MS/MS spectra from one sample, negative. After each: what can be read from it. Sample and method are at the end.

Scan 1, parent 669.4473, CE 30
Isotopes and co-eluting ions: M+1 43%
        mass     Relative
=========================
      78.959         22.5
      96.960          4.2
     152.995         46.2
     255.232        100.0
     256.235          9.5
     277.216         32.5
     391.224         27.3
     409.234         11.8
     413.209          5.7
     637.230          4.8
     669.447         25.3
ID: Level 3: PA 16:0_18:3 | C37H67O8P | [M-H]-. RT = 5.4 min.
Fragment ions: m/z 669.447 precursor; m/z 413.209 C21H34O6P-; m/z 409.234 C19H38O7P-; m/z 391.224 C19H36O6P-; m/z 277.216 C18H29O2-; m/z 255.232 C16H31O2-; m/z 152.995 C3H6O5P-; m/z 78.959 O3P-

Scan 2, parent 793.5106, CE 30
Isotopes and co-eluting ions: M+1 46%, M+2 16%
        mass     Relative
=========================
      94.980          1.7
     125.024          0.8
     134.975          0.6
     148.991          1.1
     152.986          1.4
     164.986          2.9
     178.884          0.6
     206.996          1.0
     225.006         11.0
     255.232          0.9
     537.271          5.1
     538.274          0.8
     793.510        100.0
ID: [M-H]- of SQDG 32:0, C41H78O12S (rule-based lipid annotation). RT = 5.5 min.
Fragment ions: m/z 793.510 precursor; m/z 537.271 C25H45O10S-; m/z 255.232 C16H31O2-; m/z 225.006 C6H9O7S-; m/z 206.996 C6H7O6S-; m/z 164.986 C4H5O5S-; m/z 152.986 C3H5O5S-; m/z 148.991 C4H5O4S-; m/z 134.975 C3H3O4S-; m/z 125.024 C6H5O3-; m/z 94.980 CH3O3S-

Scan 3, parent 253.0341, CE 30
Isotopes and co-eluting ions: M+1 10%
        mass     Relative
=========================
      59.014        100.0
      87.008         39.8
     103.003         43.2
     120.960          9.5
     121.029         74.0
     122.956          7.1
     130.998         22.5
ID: The ion is C11H9O7-. Likely class: Benzene and substituted derivatives. Confidence 1.00. RT = 5.4 min.
Fragment ions: m/z 130.998 C4H3O5-; m/z 121.029 C7H5O2-; m/z 103.003 C3H3O4-; m/z 87.008 C3H3O3-; m/z 59.014 C2H3O2-

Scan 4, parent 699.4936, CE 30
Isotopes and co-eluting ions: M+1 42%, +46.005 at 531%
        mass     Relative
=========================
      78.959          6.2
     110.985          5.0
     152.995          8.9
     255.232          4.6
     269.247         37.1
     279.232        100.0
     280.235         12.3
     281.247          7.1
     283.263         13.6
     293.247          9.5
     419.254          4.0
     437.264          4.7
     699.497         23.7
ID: C39H72O8P-; most likely C39H73O8P as [M-H]-. No structure assigned. Likely class: Glycerophospholipids. Confidence 1.00. RT = 5.5 min.
Ranked candidates for C39H73O8P [M-H]-: CCCCCC=CCC=CCCCCCCCC(=O)OC(COC(=O)CCCCCCCCCCCCCCCC)COP(=O)(O)OC 0.18; CCCCCCC=CCCCCCCCC(=O)OCC(COP(=O)(O)OC)OC(=O)CCCCCCCC=CCCCCCCCCC 0.03; CCCCCC=CCC=CCCCCCCCC(=O)OCC(COP(=O)(O)OC)OC(=O)CCCCCCCCCCCCCCCC (in silico) 0.03; not listed 0.76
Fragment ions: m/z 699.497 precursor; m/z 437.264 C21H42O7P-; m/z 419.254 C21H40O6P-; m/z 293.247 C19H33O2-; m/z 283.263 C18H35O2-; m/z 281.247 C18H33O2-; m/z 279.232 C18H31O2-; m/z 269.247 C17H33O2-; m/z 255.232 C16H31O2-; m/z 152.995 C3H6O5P-; m/z 110.985 CH4O4P-; m/z 78.959 O3P-

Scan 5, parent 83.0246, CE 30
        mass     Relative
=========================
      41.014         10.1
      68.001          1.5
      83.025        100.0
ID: C3H3N2O-; most likely C3H4N2O as [M-H]-. No structure assigned. Confidence 0.98. RT = 5.4 min.
Ranked candidates for C3H4N2O [M-H]-: N-cyanoacetamide, CC(=O)NC#N 0.43; not listed 0.57
Fragment ions: m/z 83.025 precursor; m/z 68.001 C2N2O-•

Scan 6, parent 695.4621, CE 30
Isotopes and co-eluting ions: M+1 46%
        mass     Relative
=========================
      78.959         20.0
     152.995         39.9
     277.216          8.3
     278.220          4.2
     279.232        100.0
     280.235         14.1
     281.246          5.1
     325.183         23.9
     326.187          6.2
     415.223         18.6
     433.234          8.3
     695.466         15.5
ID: [M-H]- of PA 18:2_18:2, C39H69O8P (rule-based lipid annotation). Double-bond positions are not determined. RT = 5.5 min.
Fragment ions: m/z 695.466 precursor; m/z 433.234 C21H38O7P-; m/z 415.223 C21H36O6P-; m/z 281.246 C18H33O2-; m/z 279.232 C18H31O2-; m/z 277.216 C18H29O2-; m/z 152.995 C3H6O5P-; m/z 78.959 O3P-

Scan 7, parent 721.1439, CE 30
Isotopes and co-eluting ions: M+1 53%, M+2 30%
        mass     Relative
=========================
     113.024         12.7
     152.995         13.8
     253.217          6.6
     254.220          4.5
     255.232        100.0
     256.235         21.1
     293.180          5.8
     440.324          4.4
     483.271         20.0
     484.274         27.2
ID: Unknown. RT = 5.5 min

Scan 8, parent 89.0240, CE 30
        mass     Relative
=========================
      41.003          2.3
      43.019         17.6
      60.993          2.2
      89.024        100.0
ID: The ion is C3H5O3-. Confidence 1.00. RT = 5.5 min.
Fragment ions: m/z 89.024 precursor; m/z 60.993 CHO3-; m/z 43.019 C2H3O-; m/z 41.003 C2HO-

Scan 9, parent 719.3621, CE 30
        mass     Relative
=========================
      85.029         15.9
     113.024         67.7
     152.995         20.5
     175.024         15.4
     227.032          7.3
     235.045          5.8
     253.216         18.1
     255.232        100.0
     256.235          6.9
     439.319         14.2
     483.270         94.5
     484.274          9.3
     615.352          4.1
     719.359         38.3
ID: C38H55O13-; most likely C38H56O13 as [M-H]-. No structure assigned. Confidence 0.91. RT = 5.5 min.
Ranked candidates for C38H56O13 [M-H]-: CC(=O)OC1C(O)C(OC2C(O)CC3(C)C(CCC4(C)C3CC=C3C5CC(C)(C)CCC5(C(=O)O)CCC34C)C2(C)C(=O)O)OC(C(=O)O)C1O (in silico) 0.07; CC(=O)OC1C(C(=O)O)OC(OC2C(O)CC3(C)C(CCC4(C)C3CC=C3C5CC(C)(C)CCC5(C(=O)O)CCC34C)C2(C)C(=O)O)C(O)C1O (in silico) 0.07; not listed 0.86
Fragment ions: m/z 719.359 precursor; m/z 615.352 C35H51O9-; m/z 439.319 C29H43O3-; m/z 255.232 C16H31O2-; m/z 253.216 C16H29O2-; m/z 235.045 C8H11O8-; m/z 175.024 C6H7O6-; m/z 113.024 C5H5O3-; m/z 85.029 C4H5O2-

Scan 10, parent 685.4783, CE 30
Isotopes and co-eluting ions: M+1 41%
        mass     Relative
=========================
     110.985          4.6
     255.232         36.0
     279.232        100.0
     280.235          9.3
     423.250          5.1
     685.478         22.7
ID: C38H70O8P-; most likely C38H71O8P as [M-H]-. No structure assigned. Likely class: Glycerophospholipids. Confidence 1.00. RT = 5.5 min.
Ranked candidates for C38H71O8P [M-H]-: CCCCCC=CCC=CCCCCCCCC(=O)OCC(COP(=O)(O)OC)OC(=O)CCCCCCCCCCCCCCC (in silico) 0.13; CCCCCCC=CCCCCCCCC(=O)OCC(COP(=O)(O)OC)OC(=O)CCCCCCCC=CCCCCCCCC 0.11; CCCCCCCC=CCCCCCCCC(=O)OCC(COP(=O)(O)OC)OC(=O)CCCCCCCC=CCCCCCCC 0.04; not listed 0.72
Fragment ions: m/z 685.478 precursor; m/z 423.250 C20H40O7P-; m/z 279.232 C18H31O2-; m/z 255.232 C16H31O2-; m/z 110.985 CH4O4P-

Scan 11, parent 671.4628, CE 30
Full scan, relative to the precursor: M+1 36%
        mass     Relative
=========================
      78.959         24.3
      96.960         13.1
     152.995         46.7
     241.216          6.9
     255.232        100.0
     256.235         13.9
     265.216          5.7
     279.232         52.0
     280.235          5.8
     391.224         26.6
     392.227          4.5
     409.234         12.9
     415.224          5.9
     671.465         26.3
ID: PA 16:0_18:2, C37H69O8P, [M-H]-; phosphatidic acid by its class-specific fragments. Chain lengths come from the fragments; sn-positions and double-bond positions are open. RT = 5.5 min.
Fragment ions: m/z 671.465 precursor; m/z 415.224 C21H36O6P-; m/z 409.234 C19H38O7P-; m/z 391.224 C19H36O6P-; m/z 279.232 C18H31O2-; m/z 265.216 C17H29O2-; m/z 255.232 C16H31O2-; m/z 241.216 C15H29O2-; m/z 152.995 C3H6O5P-; m/z 78.959 O3P-

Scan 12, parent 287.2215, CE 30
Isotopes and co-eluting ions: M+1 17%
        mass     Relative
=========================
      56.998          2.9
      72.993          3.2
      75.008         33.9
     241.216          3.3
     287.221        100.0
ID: The ion is C16H31O4-. Likely class: Fatty Acyls. Confidence 1.00. RT = 5.5 min.
Fragment ions: m/z 287.221 precursor; m/z 241.216 C15H29O2-; m/z 75.008 C2H3O3-; m/z 72.993 C2HO3-; m/z 56.998 C2HO2-

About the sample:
Sample origin: Medicago sativa (alfalfa silage)
Mass spectrometer: Thermo Orbitrap Exploris 120
Study design: Alfalfa silage was prepared with or without a Lactiplantibacillus plantarum BX62 inoculant and analysed by untargeted metabolomics. The study asks whether inoculation changes silage flavonoid content, which is linked to higher milk fat in goats fed the silage.
Run details: treatment: no inoculation (water spray control); material: alfalfa silage; method: negative mode; factor: No inoculation; chromatography: Reversed phase; Phenomenex Kinetex HILIC (50 x 2.1 mm, 2.6 μm)
Dataset: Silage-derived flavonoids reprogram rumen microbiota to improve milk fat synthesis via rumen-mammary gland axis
